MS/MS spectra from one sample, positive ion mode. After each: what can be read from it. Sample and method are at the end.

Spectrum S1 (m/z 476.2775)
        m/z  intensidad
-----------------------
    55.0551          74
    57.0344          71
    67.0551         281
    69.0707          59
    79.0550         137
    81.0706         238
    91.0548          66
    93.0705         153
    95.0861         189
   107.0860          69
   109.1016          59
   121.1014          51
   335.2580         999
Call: Fragments are those of a lysophosphatidylethanolamine. Mass fits LPE 18:3, C23H42NO7P, as [M+H]+. Energy setting: 27.5.
Peaks:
55.0551 C4H7+
57.0344 C3H5O+
67.0551 C5H7+
69.0707 C5H9+
79.0550 C6H7+
81.0706 C6H9+
91.0548 C7H7+
93.0705 C7H9+
95.0861 C7H11+
107.0860 C8H11+
109.1016 C8H13+
121.1014 C9H13+
335.2580 C21H35O3+

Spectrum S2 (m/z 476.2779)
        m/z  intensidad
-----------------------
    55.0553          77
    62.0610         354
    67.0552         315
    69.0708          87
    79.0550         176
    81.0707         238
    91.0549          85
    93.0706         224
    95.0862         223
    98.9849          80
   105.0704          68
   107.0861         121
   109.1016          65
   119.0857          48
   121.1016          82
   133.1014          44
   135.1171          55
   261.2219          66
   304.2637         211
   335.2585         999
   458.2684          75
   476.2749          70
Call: LPE 18:3, C23H42NO7P, [M+H]+; lysophosphatidylethanolamine by its class-specific fragments. The chain is known only by its carbons and double bonds. Energy setting: 27.5.
Peaks:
55.0553 C4H7+
62.0610 C2H8NO+
67.0552 C5H7+
69.0708 C5H9+
79.0550 C6H7+
81.0707 C6H9+
91.0549 C7H7+
93.0706 C7H9+
95.0862 C7H11+
98.9849 H4O4P+
105.0704 C8H9+
107.0861 C8H11+
109.1016 C8H13+
119.0857 C9H11+
121.1016 C9H13+
133.1014 C10H13+
135.1171 C10H15+
261.2219 C18H29O+
304.2637 C20H34NO+
335.2585 C21H35O3+
458.2684 C23H41NO6P+ loss of H2O
476.2749 C23H43NO7P+ (precursor)

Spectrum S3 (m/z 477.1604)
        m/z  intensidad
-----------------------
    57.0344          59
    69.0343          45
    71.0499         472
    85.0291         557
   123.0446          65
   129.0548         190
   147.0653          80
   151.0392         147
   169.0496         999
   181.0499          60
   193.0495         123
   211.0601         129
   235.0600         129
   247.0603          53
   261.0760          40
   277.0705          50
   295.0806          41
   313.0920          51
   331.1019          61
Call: Likely formula C20H28O13 ([M+H]+, ion C20H29O13+). Class: Organooxygen compounds. Confidence 0.90. Energy setting: 27.5.
Ranked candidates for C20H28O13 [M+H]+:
CC(=O)c1c(O)cc(OC2OC(CO)C(O)C(O)C2OC2OC(C)C(O)C(O)C2O)cc1O (11%)
CC(=O)c1c(O)cc(OC2OC(COC3OC(C)C(O)C(O)C3O)C(O)C(O)C2O)cc1O (in silico) (9%)
something else (80%)
Peaks:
57.0344 C3H5O+
69.0343 C4H5O+
71.0499 C4H7O+
85.0291 C4H5O2+
123.0446 C7H7O2+
129.0548 C6H9O3+
147.0653 C6H11O4+
151.0392 C8H7O3+
169.0496 C8H9O4+
181.0499 C9H9O4+
193.0495 C10H9O4+
211.0601 C10H11O5+
235.0600 C12H11O5+
247.0603 C13H11O5+
261.0760 C14H13O5+
295.0806 C14H15O7+
313.0920 C14H17O8+
331.1019 C14H19O9+

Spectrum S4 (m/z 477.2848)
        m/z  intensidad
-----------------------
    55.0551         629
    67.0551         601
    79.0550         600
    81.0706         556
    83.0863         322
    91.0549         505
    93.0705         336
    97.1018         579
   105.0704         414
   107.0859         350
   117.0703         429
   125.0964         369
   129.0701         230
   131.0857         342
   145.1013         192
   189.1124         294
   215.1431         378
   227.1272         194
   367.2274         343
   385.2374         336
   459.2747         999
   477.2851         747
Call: The ion is C27H41O7+. Confidence 0.95. Energy setting: 27.5.
Peaks:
55.0551 C4H7+
67.0551 C5H7+
79.0550 C6H7+
81.0706 C6H9+
83.0863 C6H11+
91.0549 C7H7+
93.0705 C7H9+
97.1018 C7H13+
105.0704 C8H9+
107.0859 C8H11+
117.0703 C9H9+
125.0964 C8H13O+
129.0701 C10H9+
131.0857 C10H11+
145.1013 C11H13+
189.1124 C9H17O4+
215.1431 C15H19O+
367.2274 C24H31O3+
385.2374 C24H33O4+ loss of C3H8O3
459.2747 C27H39O6+ loss of H2O
477.2851 C27H41O7+ (precursor)

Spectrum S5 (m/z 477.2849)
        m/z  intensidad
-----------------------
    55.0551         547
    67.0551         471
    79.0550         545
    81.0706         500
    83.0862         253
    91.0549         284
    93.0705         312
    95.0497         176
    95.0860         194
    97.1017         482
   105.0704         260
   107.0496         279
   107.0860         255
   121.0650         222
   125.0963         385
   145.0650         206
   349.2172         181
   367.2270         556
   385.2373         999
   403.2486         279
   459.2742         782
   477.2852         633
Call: The ion is C27H41O7+. Confidence 0.95. Energy setting: 27.5.
Peaks:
55.0551 C4H7+
67.0551 C5H7+
79.0550 C6H7+
81.0706 C6H9+
83.0862 C6H11+
91.0549 C7H7+
93.0705 C7H9+
95.0497 C6H7O+
95.0860 C7H11+
97.1017 C7H13+
105.0704 C8H9+
107.0496 C7H7O+
107.0860 C8H11+
121.0650 C8H9O+
125.0963 C8H13O+
145.0650 C10H9O+
349.2172 C24H29O2+
367.2270 C24H31O3+
385.2373 C24H33O4+ loss of C3H8O3
403.2486 C24H35O5+ loss of C3H6O2
459.2742 C27H39O6+ loss of H2O
477.2852 C27H41O7+ (precursor)

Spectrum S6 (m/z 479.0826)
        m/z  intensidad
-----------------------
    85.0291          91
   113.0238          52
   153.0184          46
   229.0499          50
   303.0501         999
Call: Quercetin-3-O-glucuronide, C21H18O13, [M+H]+, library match (level 2). SMILES O=C(O)C1OC(Oc2c(-c3ccc(O)c(O)c3)oc3cc(O)cc(O)c3c2=O)C(O)C(O)C1O Regioisomers cannot be ruled out by MS2. Energy setting: 27.5.
Peaks:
85.0291 C4H5O2+
113.0238 C5H5O3+
153.0184 C7H5O4+
229.0499 C13H9O4+
303.0501 C15H11O7+

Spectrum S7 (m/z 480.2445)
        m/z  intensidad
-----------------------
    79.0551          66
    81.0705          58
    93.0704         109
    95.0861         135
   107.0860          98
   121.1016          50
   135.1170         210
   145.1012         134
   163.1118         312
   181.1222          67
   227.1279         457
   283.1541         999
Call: Likely formula C21H34O11 ([M+NH4]+, ion C21H38NO11+). Confidence 0.98. Energy setting: 27.5.
Peaks:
79.0551 C6H7+
81.0705 C6H9+
93.0704 C7H9+
95.0861 C7H11+
107.0860 C8H11+
121.1016 C9H13+
135.1170 C10H15+
145.1012 C11H13+
163.1118 C11H15O+
181.1222 C11H17O2+
227.1279 C12H19O4+
283.1541 C15H23O5+

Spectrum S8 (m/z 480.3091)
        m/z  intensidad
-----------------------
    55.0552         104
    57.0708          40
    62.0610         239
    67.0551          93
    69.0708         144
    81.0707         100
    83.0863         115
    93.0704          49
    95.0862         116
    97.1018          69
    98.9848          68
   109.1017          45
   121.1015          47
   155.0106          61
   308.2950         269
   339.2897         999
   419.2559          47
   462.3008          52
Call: [M+H]+ of LPE 18:1, C23H46NO7P (rule-based lipid annotation). Double-bond position and branching are not determined. Energy setting: 27.5.
Peaks:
55.0552 C4H7+
57.0708 C4H9+
62.0610 C2H8NO+
67.0551 C5H7+
69.0708 C5H9+
81.0707 C6H9+
83.0863 C6H11+
93.0704 C7H9+
95.0862 C7H11+
97.1018 C7H13+
98.9848 H4O4P+
109.1017 C8H13+
121.1015 C9H13+
155.0106 C3H8O5P+
308.2950 C20H38NO+
339.2897 C21H39O3+
419.2559 C21H40O6P+ loss of C2H7NO

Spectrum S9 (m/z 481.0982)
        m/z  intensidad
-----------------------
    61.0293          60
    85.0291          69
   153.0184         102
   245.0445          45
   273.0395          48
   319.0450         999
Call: [M+H]+ of Myricetin-3-O-galactoside (C21H20O13); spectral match. O=c1c(OC2OC(CO)C(O)C(O)C2O)c(-c2cc(O)c(O)c(O)c2)oc2cc(O)cc(O)c12 A positional isomer or stereoisomer could give the same spectrum. (Flavonoids). Energy setting: 27.5.
Peaks:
61.0293 C2H5O2+
85.0291 C4H5O2+
153.0184 C7H5O4+
245.0445 C13H9O5+
273.0395 C14H9O6+
319.0450 C15H11O8+

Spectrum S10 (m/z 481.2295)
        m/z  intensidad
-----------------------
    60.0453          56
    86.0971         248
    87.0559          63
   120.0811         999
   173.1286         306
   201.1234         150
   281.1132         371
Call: Likely formula C22H32N4O8 ([M+H]+, ion C22H33N4O8+). Class: Polypeptides. Confidence 0.99. Energy setting: 27.5.
Ranked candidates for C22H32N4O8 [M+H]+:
CC(C)CC(NC(=O)C(N)CO)C(=O)NC(Cc1ccccc1)C(=O)NC(CC(=O)O)C(=O)O (in silico) (15%)
CCC(C)C(NC(=O)C(N)CO)C(=O)NC(Cc1ccccc1)C(=O)NC(CC(=O)O)C(=O)O (in silico) (6%)
something else (79%)
Peaks:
60.0453 C2H6NO+
86.0971 C5H12N+
87.0559 C3H7N2O+
120.0811 C8H10N+
173.1286 C8H17N2O2+
201.1234 C9H17N2O3+
281.1132 C13H17N2O5+

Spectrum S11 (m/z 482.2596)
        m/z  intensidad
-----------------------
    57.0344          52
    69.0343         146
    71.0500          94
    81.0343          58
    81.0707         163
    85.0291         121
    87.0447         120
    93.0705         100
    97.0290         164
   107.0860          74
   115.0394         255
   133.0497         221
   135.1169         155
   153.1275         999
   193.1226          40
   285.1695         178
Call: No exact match. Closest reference: a known compound, CC(O)C=CC1C(C)CC(OC2OC(COC3OCC(O)(CO)C3O)C(O)C(O)C2O)CC1(C)C ([M+NH4]+ 524.3065), shifted by -42.0470 (-C3H6). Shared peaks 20, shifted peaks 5. That gives C21H36O11 ([M+NH4]+). The formula is firmer than the structure. Energy setting: 27.5.
Peaks:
57.0344 C3H5O+
69.0343 C4H5O+
81.0707 C6H9+
85.0291 C4H5O2+
87.0447 C4H7O2+
93.0705 C7H9+
97.0290 C5H5O2+
107.0860 C8H11+
115.0394 C5H7O3+
133.0497 C5H9O4+
135.1169 C10H15+
153.1275 C10H17O+
285.1695 C15H25O5+

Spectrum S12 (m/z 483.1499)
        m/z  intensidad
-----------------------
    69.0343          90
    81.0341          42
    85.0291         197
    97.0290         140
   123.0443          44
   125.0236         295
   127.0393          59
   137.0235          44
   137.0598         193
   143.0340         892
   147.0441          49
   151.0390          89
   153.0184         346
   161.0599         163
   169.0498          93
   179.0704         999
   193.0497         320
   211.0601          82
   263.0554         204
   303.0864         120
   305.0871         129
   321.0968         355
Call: Likely formula C22H26O12 ([M+H]+, ion C22H27O12+). Confidence 0.94. Energy setting: 27.5.
Peaks:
69.0343 C4H5O+
81.0341 C5H5O+
85.0291 C4H5O2+
97.0290 C5H5O2+
123.0443 C7H7O2+
125.0236 C6H5O3+
127.0393 C6H7O3+
137.0235 C7H5O3+
137.0598 C8H9O2+
143.0340 C6H7O4+
147.0441 C9H7O2+
151.0390 C8H7O3+
153.0184 C7H5O4+
161.0599 C10H9O2+
169.0498 C8H9O4+
179.0704 C10H11O3+
193.0497 C10H9O4+
211.0601 C10H11O5+
263.0554 C13H11O6+
303.0864 C16H15O6+
305.0871 C12H17O9+
321.0968 C16H17O7+

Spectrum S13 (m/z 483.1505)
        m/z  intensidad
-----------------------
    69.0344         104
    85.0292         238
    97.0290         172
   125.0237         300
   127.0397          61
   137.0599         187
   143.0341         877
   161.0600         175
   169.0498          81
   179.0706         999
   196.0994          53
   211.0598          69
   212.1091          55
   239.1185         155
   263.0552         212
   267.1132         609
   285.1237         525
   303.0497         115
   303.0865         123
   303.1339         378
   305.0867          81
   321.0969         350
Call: Likely formula C22H26O12 ([M+H]+, ion C22H27O12+). Confidence 0.94. Energy setting: 27.5.
Peaks:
69.0344 C4H5O+
85.0292 C4H5O2+
97.0290 C5H5O2+
125.0237 C6H5O3+
127.0397 C6H7O3+
137.0599 C8H9O2+
143.0341 C6H7O4+
161.0600 C10H9O2+
169.0498 C8H9O4+
179.0706 C10H11O3+
211.0598 C10H11O5+
263.0552 C13H11O6+
303.0497 C15H11O7+
303.0865 C16H15O6+
305.0867 C12H17O9+
321.0969 C16H17O7+

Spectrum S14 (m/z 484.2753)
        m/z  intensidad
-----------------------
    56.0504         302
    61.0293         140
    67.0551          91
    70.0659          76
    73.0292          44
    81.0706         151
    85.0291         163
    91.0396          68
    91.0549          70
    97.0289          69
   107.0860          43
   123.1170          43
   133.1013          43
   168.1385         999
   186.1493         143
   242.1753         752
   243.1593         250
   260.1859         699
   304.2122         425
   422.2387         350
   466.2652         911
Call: Tentative composition C21H42NO11+. Confidence 0.70. Energy setting: 27.5.
Peaks:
56.0504 C3H6N+
61.0293 C2H5O2+
67.0551 C5H7+
70.0659 C4H8N+
73.0292 C3H5O2+
81.0706 C6H9+
85.0291 C4H5O2+
91.0396 C3H7O3+
91.0549 C7H7+
97.0289 C5H5O2+
107.0860 C8H11+
123.1170 C9H15+
133.1013 C10H13+
168.1385 C10H18NO+
186.1493 C10H20NO2+
242.1753 C13H24NO3+
243.1593 C13H23O4+
260.1859 C13H26NO4+
304.2122 C15H30NO5+
422.2387 C19H36NO9+ loss of C2H6O2
466.2652 C21H40NO10+ loss of H2O

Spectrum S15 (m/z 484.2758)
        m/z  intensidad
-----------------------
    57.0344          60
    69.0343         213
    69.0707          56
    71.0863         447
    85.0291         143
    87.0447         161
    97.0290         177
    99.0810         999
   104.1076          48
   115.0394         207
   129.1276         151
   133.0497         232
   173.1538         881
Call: Likely formula C21H38O11 ([M+NH4]+, ion C21H42NO11+). Class: Fatty Acyls. Confidence 0.97. Energy setting: 27.5.
Peaks:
57.0344 C3H5O+
69.0343 C4H5O+
69.0707 C5H9+
71.0863 C5H11+
85.0291 C4H5O2+
87.0447 C4H7O2+
97.0290 C5H5O2+
99.0810 C6H11O+
115.0394 C5H7O3+
129.1276 C8H17O+
133.0497 C5H9O4+
173.1538 C10H21O2+

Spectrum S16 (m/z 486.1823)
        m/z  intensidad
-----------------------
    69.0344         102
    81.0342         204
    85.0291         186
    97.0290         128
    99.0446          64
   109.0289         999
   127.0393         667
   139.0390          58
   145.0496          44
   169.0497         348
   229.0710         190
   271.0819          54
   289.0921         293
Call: Likely formula C18H28O14 ([M+NH4]+, ion C18H32NO14+). Confidence 0.98. Energy setting: 27.5.
Peaks:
69.0344 C4H5O+
81.0342 C5H5O+
85.0291 C4H5O2+
97.0290 C5H5O2+
99.0446 C5H7O2+
109.0289 C6H5O2+
127.0393 C6H7O3+
139.0390 C7H7O3+
145.0496 C6H9O4+
169.0497 C8H9O4+
229.0710 C10H13O6+
289.0921 C12H17O8+

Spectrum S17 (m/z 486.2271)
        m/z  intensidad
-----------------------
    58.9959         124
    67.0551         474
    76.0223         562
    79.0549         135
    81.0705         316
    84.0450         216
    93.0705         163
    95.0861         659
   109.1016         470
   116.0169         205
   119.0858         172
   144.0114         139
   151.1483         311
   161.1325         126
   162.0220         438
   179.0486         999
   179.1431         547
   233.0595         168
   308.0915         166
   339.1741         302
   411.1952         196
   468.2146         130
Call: Likely formula C22H35N3O7S ([M+H]+, ion C22H36N3O7S+). Class: Carboxylic acids and derivatives. Confidence 0.90. Energy setting: 27.5.
Ranked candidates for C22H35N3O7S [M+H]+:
CCCCCCCC=CC=CC(=O)NC(CCC(=O)NC(CS)C(=O)NCC(=O)O)C(=O)O (in silico) (11%)
CCCCCC=CC=CC(CC=O)SCC(NC(=O)CCC(N)C(=O)O)C(=O)NCC(=O)O (in silico) (3%)
something else (86%)
Peaks:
58.9959 C2H3S+
67.0551 C5H7+
76.0223 C2H6NS+
79.0549 C6H7+
81.0705 C6H9+
84.0450 C4H6NO+
93.0705 C7H9+
95.0861 C7H11+
109.1016 C8H13+
116.0169 C4H6NOS+
119.0858 C9H11+
144.0114 C5H6NO2S+
151.1483 C11H19+
161.1325 C12H17+
162.0220 C5H8NO3S+
179.1431 C12H19O+
308.0915 C10H18N3O6S+
339.1741 C17H27N2O3S+
411.1952 C20H31N2O5S+ loss of C2H5NO2

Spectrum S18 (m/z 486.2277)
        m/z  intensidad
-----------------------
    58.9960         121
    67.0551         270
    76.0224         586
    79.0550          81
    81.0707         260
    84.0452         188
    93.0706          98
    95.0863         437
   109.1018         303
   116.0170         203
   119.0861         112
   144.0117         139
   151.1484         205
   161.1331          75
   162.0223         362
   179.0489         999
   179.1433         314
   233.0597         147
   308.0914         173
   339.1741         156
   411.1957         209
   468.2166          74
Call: Likely formula C22H35N3O7S ([M+H]+, ion C22H36N3O7S+). Class: Carboxylic acids and derivatives. Confidence 0.90. Energy setting: 27.5.
Ranked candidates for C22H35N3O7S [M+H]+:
CCCCCCCC=CC=CC(=O)NC(CCC(=O)NC(CS)C(=O)NCC(=O)O)C(=O)O (in silico) (11%)
CCCCCC=CC=CC(CC=O)SCC(NC(=O)CCC(N)C(=O)O)C(=O)NCC(=O)O (in silico) (3%)
something else (86%)
Peaks:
58.9960 C2H3S+
67.0551 C5H7+
76.0224 C2H6NS+
79.0550 C6H7+
81.0707 C6H9+
84.0452 C4H6NO+
93.0706 C7H9+
95.0863 C7H11+
109.1018 C8H13+
116.0170 C4H6NOS+
119.0861 C9H11+
144.0117 C5H6NO2S+
151.1484 C11H19+
161.1331 C12H17+
162.0223 C5H8NO3S+
179.1433 C12H19O+
308.0914 C10H18N3O6S+
339.1741 C17H27N2O3S+
411.1957 C20H31N2O5S+ loss of C2H5NO2
468.2166 C22H34N3O6S+ loss of H2O

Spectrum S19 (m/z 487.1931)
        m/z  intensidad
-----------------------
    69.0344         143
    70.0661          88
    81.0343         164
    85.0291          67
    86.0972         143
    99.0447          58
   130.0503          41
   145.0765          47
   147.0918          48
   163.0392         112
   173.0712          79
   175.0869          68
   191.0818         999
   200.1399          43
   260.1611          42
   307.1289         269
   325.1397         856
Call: The ion is C21H31N2O11+. Confidence 0.94. Energy setting: 27.5.
Peaks:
69.0344 C4H5O+
70.0661 C4H8N+
81.0343 C5H5O+
85.0291 C4H5O2+
86.0972 C5H12N+
99.0447 C5H7O2+
130.0503 C5H8NO3+
145.0765 C9H9N2+
147.0918 C9H11N2+
163.0392 C9H7O3+
173.0712 C10H9N2O+
175.0869 C10H11N2O+
191.0818 C10H11N2O2+
307.1289 C15H19N2O5+
325.1397 C15H21N2O6+

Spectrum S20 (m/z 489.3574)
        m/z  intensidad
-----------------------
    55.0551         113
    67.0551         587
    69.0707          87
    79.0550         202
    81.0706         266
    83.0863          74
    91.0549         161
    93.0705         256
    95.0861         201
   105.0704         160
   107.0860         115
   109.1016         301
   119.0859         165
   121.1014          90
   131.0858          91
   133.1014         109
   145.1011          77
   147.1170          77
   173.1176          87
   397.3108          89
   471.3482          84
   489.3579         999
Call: The ion is C30H49O5+. Confidence 1.00. Energy setting: 27.5.
Peaks:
55.0551 C4H7+
67.0551 C5H7+
69.0707 C5H9+
79.0550 C6H7+
81.0706 C6H9+
83.0863 C6H11+
91.0549 C7H7+
93.0705 C7H9+
95.0861 C7H11+
105.0704 C8H9+
107.0860 C8H11+
109.1016 C8H13+
119.0859 C9H11+
121.1014 C9H13+
131.0858 C10H11+
133.1014 C10H13+
145.1011 C11H13+
147.1170 C11H15+
173.1176 C9H17O3+
397.3108 C27H41O2+ loss of C3H8O3
471.3482 C30H47O4+ loss of H2O
489.3579 C30H49O5+ (precursor)

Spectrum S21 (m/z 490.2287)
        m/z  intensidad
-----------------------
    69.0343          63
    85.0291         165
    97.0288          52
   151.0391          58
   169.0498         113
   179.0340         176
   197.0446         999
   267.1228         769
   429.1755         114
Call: C22H36NO11+ fits the precursor and fragments; [M+NH4]+ of C22H32O11. Structure not assigned. Energy setting: 27.5.
Peaks:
69.0343 C4H5O+
85.0291 C4H5O2+
97.0288 C5H5O2+
151.0391 C8H7O3+
169.0498 C8H9O4+
179.0340 C9H7O4+
197.0446 C9H9O5+
267.1228 C14H19O5+
429.1755 C20H29O10+ loss of C2H7NO

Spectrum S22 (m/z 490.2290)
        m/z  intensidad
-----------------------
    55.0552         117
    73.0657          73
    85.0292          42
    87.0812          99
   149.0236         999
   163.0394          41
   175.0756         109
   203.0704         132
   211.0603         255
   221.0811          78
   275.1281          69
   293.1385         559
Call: Likely formula C22H32O11 ([M+NH4]+, ion C22H36NO11+). Confidence 0.97. Energy setting: 27.5.
Peaks:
55.0552 C4H7+
73.0657 C4H9O+
85.0292 C4H5O2+
87.0812 C5H11O+
149.0236 C8H5O3+
163.0394 C9H7O3+
175.0756 C11H11O2+
203.0704 C12H11O3+
211.0603 C10H11O5+
221.0811 C12H13O4+
293.1385 C16H21O5+

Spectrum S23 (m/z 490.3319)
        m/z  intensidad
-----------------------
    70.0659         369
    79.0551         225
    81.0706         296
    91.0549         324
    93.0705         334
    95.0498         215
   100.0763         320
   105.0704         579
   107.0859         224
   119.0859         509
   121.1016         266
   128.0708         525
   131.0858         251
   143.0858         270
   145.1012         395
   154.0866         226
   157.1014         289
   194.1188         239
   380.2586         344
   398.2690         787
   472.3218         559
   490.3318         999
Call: Precursor ion composition C32H44NO3+; no structure assigned. Energy setting: 27.5.
Peaks:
70.0659 C4H8N+
79.0551 C6H7+
81.0706 C6H9+
91.0549 C7H7+
93.0705 C7H9+
95.0498 C6H7O+
100.0763 C5H10NO+
105.0704 C8H9+
107.0859 C8H11+
119.0859 C9H11+
121.1016 C9H13+
128.0708 C6H10NO2+
131.0858 C10H11+
143.0858 C11H11+
145.1012 C11H13+
154.0866 C8H12NO2+
157.1014 C12H13+
194.1188 C11H16NO2+
380.2586 C25H34NO2+
398.2690 C25H36NO3+ loss of C7H8
472.3218 C32H42NO2+ loss of H2O
490.3318 C32H44NO3+ (precursor)

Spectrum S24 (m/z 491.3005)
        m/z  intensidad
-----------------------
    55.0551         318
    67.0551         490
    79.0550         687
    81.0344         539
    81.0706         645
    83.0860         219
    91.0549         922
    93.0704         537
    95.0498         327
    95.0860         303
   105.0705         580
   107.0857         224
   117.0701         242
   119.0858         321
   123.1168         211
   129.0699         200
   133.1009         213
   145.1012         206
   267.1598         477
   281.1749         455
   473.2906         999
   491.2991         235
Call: The ion is C28H43O7+. Confidence 0.93. Energy setting: 27.5.
Peaks:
55.0551 C4H7+
67.0551 C5H7+
79.0550 C6H7+
81.0344 C5H5O+
81.0706 C6H9+
83.0860 C6H11+
91.0549 C7H7+
93.0704 C7H9+
95.0498 C6H7O+
95.0860 C7H11+
105.0705 C8H9+
107.0857 C8H11+
117.0701 C9H9+
119.0858 C9H11+
123.1168 C9H15+
129.0699 C10H9+
133.1009 C10H13+
145.1012 C11H13+
267.1598 C15H23O4+
281.1749 C16H25O4+
473.2906 C28H41O6+ loss of H2O
491.2991 C28H43O7+ (precursor)

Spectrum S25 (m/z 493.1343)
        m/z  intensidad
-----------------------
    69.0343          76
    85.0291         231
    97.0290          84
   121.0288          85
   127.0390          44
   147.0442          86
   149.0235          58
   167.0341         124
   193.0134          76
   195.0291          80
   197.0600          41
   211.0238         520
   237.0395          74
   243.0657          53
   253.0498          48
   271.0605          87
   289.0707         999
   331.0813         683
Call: The ion is C23H25O12+. Confidence 0.99. Energy setting: 27.5.
Peaks:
69.0343 C4H5O+
85.0291 C4H5O2+
97.0290 C5H5O2+
121.0288 C7H5O2+
127.0390 C6H7O3+
147.0442 C9H7O2+
149.0235 C8H5O3+
167.0341 C8H7O4+
193.0134 C9H5O5+
195.0291 C9H7O5+
197.0600 C13H9O2+
211.0238 C9H7O6+
237.0395 C11H9O6+
243.0657 C14H11O4+
253.0498 C15H9O4+
271.0605 C15H11O5+
289.0707 C15H13O6+
331.0813 C17H15O7+

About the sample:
Species named by the depositors: Pleuropterus multiflorus
Mass spectrometer: Q Exactive
Dataset: Reference metabolome of Pleuropterus multiflorus, several tissues, redundant spectra removed
